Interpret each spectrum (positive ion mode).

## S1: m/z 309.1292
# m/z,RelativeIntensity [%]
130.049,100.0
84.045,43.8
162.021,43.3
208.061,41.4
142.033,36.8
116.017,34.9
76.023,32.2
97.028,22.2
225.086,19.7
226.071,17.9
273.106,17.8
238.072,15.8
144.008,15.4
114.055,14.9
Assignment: Likely formula C11H20N2O8 ([M+H]+, ion C11H21N2O8+). Class: Carboxylic acids and derivatives. Observed at 0.3 min.
Peak assignments: 273.106 C11H17N2O6+ loss of 2 H2O | 226.071 C10H12NO5+ loss of CH9NO3 | 225.086 C10H13N2O4+ loss of CH8O4 | 208.061 C10H10NO4+ | 130.049 C5H8NO3+ | 114.055 C5H8NO2+ | 97.028 C5H5O2+ | 84.045 C4H6NO+
Ranked candidates for C11H20N2O8 [M+H]+: NC(=O)CCC(NCC(=O)C(O)C(O)C(O)CO)C(=O)O (46%) | NC(=O)CCC(NC(C=O)C(O)C(O)C(O)CO)C(=O)O (in silico) (4%) | none of these (50%)

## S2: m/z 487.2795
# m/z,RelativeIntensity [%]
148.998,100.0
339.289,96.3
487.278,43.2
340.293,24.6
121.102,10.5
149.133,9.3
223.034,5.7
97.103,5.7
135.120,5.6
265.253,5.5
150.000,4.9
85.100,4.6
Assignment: Likely formula C23H45O7P ([M+Na]+, ion C23H45NaO7P+). Class: Glycerophospholipids. Observed at 7.9 min.
Peak assignments: 487.278 C23H45NaO7P+ (precursor) | 339.289 C21H39O3+ | 265.253 C18H33O+ | 223.034 C5H13NaO6P+ | 149.133 C11H17+ | 148.998 C2H7NaO4P+ | 85.100 C6H13+
Ranked candidates for C23H45O7P [M+Na]+: CCCCCCCCC=CCCCCCCCC(=O)OCC(O)COP(=O)(O)OCC (45%) | CCCCCCCCC=CCCCCCCCC(=O)OCC(O)COP(=O)(OC)OC (25%) | none of these (30%)

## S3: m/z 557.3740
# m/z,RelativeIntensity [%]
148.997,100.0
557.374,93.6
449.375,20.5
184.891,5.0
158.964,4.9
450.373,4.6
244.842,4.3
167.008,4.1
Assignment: C29H51FKN6O+ fits the precursor and fragments; [M+K]+ of C29H51FN6O. Structure not assigned. Observed at 10.3 min.
Peak assignments: 557.374 C29H51FKN6O+ (precursor) | 449.375 C25H46FN6+

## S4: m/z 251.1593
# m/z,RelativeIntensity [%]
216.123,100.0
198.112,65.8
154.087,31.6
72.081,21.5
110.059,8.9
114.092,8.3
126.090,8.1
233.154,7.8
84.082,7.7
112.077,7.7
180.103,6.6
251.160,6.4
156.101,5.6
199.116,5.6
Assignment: Likely formula C10H22N2O5 ([M+H]+, ion C10H23N2O5+). Class: Organooxygen compounds. Observed at 0.2 min.
Peak assignments: 251.160 C10H23N2O5+ (precursor) | 216.123 C10H18NO4+ loss of H2O + NH3 | 198.112 C10H16NO3+ loss of 2 H2O + NH3 | 156.101 C8H14NO2+ loss of C2H9NO3 | 154.087 C8H12NO2+ loss of C2H11NO3 | 126.090 C7H12NO+ | 110.059 C6H8NO+ | 72.081 C4H10N+
Ranked candidates for C10H22N2O5 [M+H]+: NCCCCNCC(=O)C(O)C(O)C(O)CO (in silico) (10%) | NCCCCNCC1(O)OCC(O)C(O)C1O (in silico) (6%) | NCCCCNC(C=O)C(O)C(O)C(O)CO (in silico) (4%) | none of these (80%)

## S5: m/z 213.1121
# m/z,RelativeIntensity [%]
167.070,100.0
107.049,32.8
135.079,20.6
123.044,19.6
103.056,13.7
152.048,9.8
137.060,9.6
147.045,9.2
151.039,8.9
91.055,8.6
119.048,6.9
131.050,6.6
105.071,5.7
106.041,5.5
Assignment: Likely formula C11H16O4 ([M+H]+, ion C11H17O4+). Class: Phenols. Observed at 3.1 min.
Peak assignments: 167.070 C9H11O3+ loss of C2H6O | 151.039 C8H7O3+ loss of C3H10O | 137.060 C8H9O2+ loss of C3H8O2 | 123.044 C7H7O2+ loss of C4H10O2 | 119.048 C8H7O+ loss of C3H10O3 | 107.049 C7H7O+ | 91.055 C7H7+

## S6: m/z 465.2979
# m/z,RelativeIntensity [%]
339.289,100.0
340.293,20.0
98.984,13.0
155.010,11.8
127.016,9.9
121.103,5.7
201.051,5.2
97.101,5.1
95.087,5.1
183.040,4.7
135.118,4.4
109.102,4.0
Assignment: Likely formula C23H45O7P ([M+H]+, ion C23H46O7P+). Class: Glycerophospholipids. Observed at 7.9 min.
Peak assignments: 339.289 C21H39O3+ | 201.051 C5H14O6P+ | 183.040 C5H12O5P+ | 155.010 C3H8O5P+ | 127.016 C2H8O4P+ | 109.102 C8H13+ | 98.984 H4O4P+ | 97.101 C7H13+
Ranked candidates for C23H45O7P [M+H]+: CCCCCCCCC=CCCCCCCCC(=O)OCC(O)COP(=O)(O)OCC (48%) | CCCCCCCCC=CCCCCCCCC(=O)OCC(O)COP(=O)(OC)OC (19%) | none of these (33%)

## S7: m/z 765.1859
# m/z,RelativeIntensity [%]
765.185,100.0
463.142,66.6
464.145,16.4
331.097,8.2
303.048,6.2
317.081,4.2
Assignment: quercetin 3-(2G-xylosylrutinoside), CC1OC(OCC2OC(Oc3c(-c4ccc(O)c(O)c4)oc4cc(O)cc(O)c4c3=O)C(OC3OCC(O)C(O)C3O)C(O)C2O)C(O)C(O)C1O or a close isomer (C32H38O20, [M+Na]+). Class: Flavonoids. Observed at 3.6 min.
Peak assignments: 765.185 C32H38NaO20+ (precursor) | 331.097 C21H15O4+ | 317.081 C20H13O4+ | 303.048 C13H12NaO7+
Ranked candidates for C32H38O20 [M+Na]+: quercetin 3-(2G-xylosylrutinoside), CC1OC(OCC2OC(Oc3c(-c4ccc(O)c(O)c4)oc4cc(O)cc(O)c4c3=O)C(OC3OCC(O)C(O)C3O)C(O)C2O)C(O)C(O)C1O (8%) | CC1OC(OCC2OC(Oc3c(-c4ccc(O)c(O)c4)oc4cc(O)cc(O)c4c3=O)C(OC3OCC(O)(CO)C3O)C(O)C2O)C(O)C(O)C1O (7%) | Helicianeoide B, CC1OC(Oc2c(-c3ccc(O)c(O)c3)oc3cc(O)cc(O)c3c2=O)C(OC2OC(COC3OCC(O)C(O)C3O)C(O)C(O)C2O)C(O)C1O (4%) | CC1OC(OCC2OC(Oc3c(-c4ccc(O)c(O)c4)oc4cc(O)cc(O)c4c3=O)C(O)C(OC3OCC(O)C(O)C3O)C2O)C(O)C(O)C1O (3%) | none of these (78%)

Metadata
Source given for the study: food metagenome
Acquired on: maXis
Run details: material: tomato; extract: ethanol; method: C18 reversed-phase UHPLC, maXis Impact, positive mode
Project: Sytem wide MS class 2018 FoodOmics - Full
Tags: GFOP, MS course project, food, beverage, tomato, tea
